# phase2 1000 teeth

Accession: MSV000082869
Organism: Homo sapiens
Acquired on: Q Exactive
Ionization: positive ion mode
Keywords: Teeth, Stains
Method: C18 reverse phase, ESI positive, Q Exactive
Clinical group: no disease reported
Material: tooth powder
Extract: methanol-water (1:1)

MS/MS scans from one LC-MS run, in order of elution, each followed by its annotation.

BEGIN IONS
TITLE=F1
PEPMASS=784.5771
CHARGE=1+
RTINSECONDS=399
309.2783 100 C20H37O2+
89.0597 18 C4H9O2+
133.0858 12 C6H13O3+
177.1120 3
95.0855 3
353.3056 2
83.0856 2
81.0700 2
97.1011 2
87.0442 2
109.1013 1
END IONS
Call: Ion C40H82NO13+, likely [M+NH4]+ of C40H78O13; structure open. (p = 0.98).
Candidates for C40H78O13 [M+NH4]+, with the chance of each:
  CCCCCCCCC=CCCCCCCCC(=O)OCCOCCOCCOCCOCCOCCOCCOCCOCCOCCOCCO (in silico) (20%)
  something else (80%)

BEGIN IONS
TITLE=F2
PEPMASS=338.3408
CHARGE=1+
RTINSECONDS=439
338.3411 100 C22H44NO+ precursor
97.1011 47 C7H13+
321.3145 40 C22H41O+ (NH3 lost)
83.0856 39 C6H11+
303.3039 33 C22H39+ (H2O + NH3 lost)
95.0854 29 C7H11+
81.0700 26 C6H9+
135.1167 26 C10H15+
111.1167 24 C8H15+
109.1011 21 C8H13+
121.1010 20 C9H13+
114.0912 17 C6H12NO+
149.1325 16 C11H17+
123.1167 15 C9H15+
END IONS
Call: Ion C22H44NO+, likely [M+H]+ of C22H43NO; structure open. (p = 0.97)

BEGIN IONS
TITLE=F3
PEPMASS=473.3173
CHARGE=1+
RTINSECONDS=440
361.1925 100 C21H30O3P+
305.1292 43 C17H22O3P+
417.2549 34 C25H38O3P+ (C4H8 lost)
249.0671 22 C13H14O3P+
473.3191 10 C29H46O3P+ precursor
200.9519 6
END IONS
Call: Ion C29H46O3P+, likely [M+H]+ of C29H45O3P; structure open. (p = 0.92).
Candidates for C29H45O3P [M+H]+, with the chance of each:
  CC(C)(C)c1ccc(OP(C)(=O)Oc2ccc(C(C)(C)C)cc2C(C)(C)C)c(C(C)(C)C)c1 (25%)
  bis(2,4-ditert-butylphenyl) methyl phosphite, COP(Oc1ccc(C(C)(C)C)cc1C(C)(C)C)Oc1ccc(C(C)(C)C)cc1C(C)(C)C (14%)
  Cc1cc(C(C)(C)C)c(OP(O)Oc2ccc(C(C)(C)C)cc2C(C)(C)C)c(C(C)(C)C)c1 (11%)
  something else (50%)

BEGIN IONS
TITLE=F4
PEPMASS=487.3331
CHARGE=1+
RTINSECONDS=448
375.2082 100 C22H32O3P+
319.1454 47 C18H24O3P+
431.2705 37 C26H40O3P+ (C4H8 lost)
263.0828 29 C14H16O3P+
487.3333 10 C30H48O3P+ precursor
END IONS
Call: Ion C30H48O3P+, likely [M+H]+ of C30H47O3P; structure open. (p = 0.98).
Candidates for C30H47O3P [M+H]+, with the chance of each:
  CCP(=O)(Oc1ccc(C(C)(C)C)cc1C(C)(C)C)Oc1ccc(C(C)(C)C)cc1C(C)(C)C (in silico) (8%)
  bis(2,4-ditert-butyl-6-methylphenyl) hydrogen phosphite, Cc1cc(C(C)(C)C)cc(C(C)(C)C)c1OP(O)Oc1c(C)cc(C(C)(C)C)cc1C(C)(C)C (6%)
  bis(2,4-ditert-butylphenyl) ethyl phosphite, CCOP(Oc1ccc(C(C)(C)C)cc1C(C)(C)C)Oc1ccc(C(C)(C)C)cc1C(C)(C)C (4%)
  bis(2,6-ditert-butyl-4-methylphenyl) hydrogen phosphite, Cc1cc(C(C)(C)C)c(OP(O)Oc2c(C(C)(C)C)cc(C)cc2C(C)(C)C)c(C(C)(C)C)c1 (4%)
  something else (78%)

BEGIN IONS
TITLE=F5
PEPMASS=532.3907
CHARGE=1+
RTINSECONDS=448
375.2083 100 C22H32O3P+
431.2710 50 C26H40O3P+
487.3335 39 C30H48O3P+ (C2H7N lost)
319.1455 32 C18H24O3P+
263.0827 11 C14H16O3P+
319.1082 1
END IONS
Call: The ion is C32H55NO3P+. (p = 0.98)

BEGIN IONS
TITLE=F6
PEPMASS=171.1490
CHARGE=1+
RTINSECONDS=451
171.1490 100 C9H19N2O+ precursor
89.0709 65 C3H9N2O+ (C6H10 lost)
100.1120 33 C6H14N+ (C3H5NO lost)
83.0857 10 C6H11+ (C3H8N2O lost)
128.1434 2
147.9692 1
84.0806 1
150.1144 1
120.8397 1
END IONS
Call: Ion C9H19N2O+, likely [M+H]+ of C9H18N2O; structure open. (p = 0.98).
Candidates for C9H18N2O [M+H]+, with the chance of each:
  1-Cyclohexyl-3-ethylurea, CCNC(=O)NC1CCCCC1 (24%)
  2-amino-N-cyclohexylpropanamide, CC(N)C(=O)NC1CCCCC1 (7%)
  something else (69%)

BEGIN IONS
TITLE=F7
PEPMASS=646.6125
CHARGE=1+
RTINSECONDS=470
264.2682 100 C18H34N+
262.2526 52 C18H32N+
628.6022 11 C42H78NO2+ (H2O lost)
282.2786 10 C18H36NO+
252.2681 8 C17H34N+
280.2632 6 C18H34NO+
82.0652 5 C5H8N+
610.5908 5 C42H76NO+ (2 H2O lost)
250.2529 4
81.0699 2
121.1012 2
95.0854 2
93.0698 2
109.1011 2
END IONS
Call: Lipid: Cer 42:3;O2 (C42H79NO3, [M+H]+).

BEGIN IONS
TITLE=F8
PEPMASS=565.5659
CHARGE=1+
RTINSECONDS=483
310.3098 100 C20H40NO+
282.2787 97 C18H36NO+
281.2947 29 C18H37N2+
309.3257 27 C20H41N2+
299.3049 17 C18H39N2O+
327.3368 17 C20H43N2O+
565.5663 14 C36H73N2O2+ precursor
547.5571 2
END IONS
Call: The ion is C36H73N2O2+. Class: Fatty Acyls. (p = 1.00)

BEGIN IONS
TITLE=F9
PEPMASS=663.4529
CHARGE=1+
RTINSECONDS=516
495.2654 100 C30H40O4P+
439.2028 66 C26H32O4P+
551.3275 57 C34H48O4P+
383.1405 51 C22H24O4P+
607.3908 34 C38H56O4P+ (C4H8 lost)
327.0776 31
663.4524 8 C42H64O4P+ precursor
251.0462 2
307.1080 2
147.1165 1
END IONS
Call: [M+H]+, C42H63O4P, CC(C)(C)c1ccc(OP(=O)(Oc2ccc(C(C)(C)C)cc2C(C)(C)C)Oc2ccc(C(C)(C)C)cc2C(C)(C)C)c(C(C)(C)C)c1, Tris(2,4-di-tert-butylphenyl)phosphate [level 2] Isomers are not excluded.

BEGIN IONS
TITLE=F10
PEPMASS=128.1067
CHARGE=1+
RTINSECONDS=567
128.1069 100 C7H14NO+ precursor
86.0601 11 C4H8NO+ (C3H6 lost)
100.0756 6 C5H10NO+ (C2H4 lost)
111.0551 3
END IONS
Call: Ion C7H14NO+, likely [M+H]+ of C7H13NO; structure open. (p = 0.92)
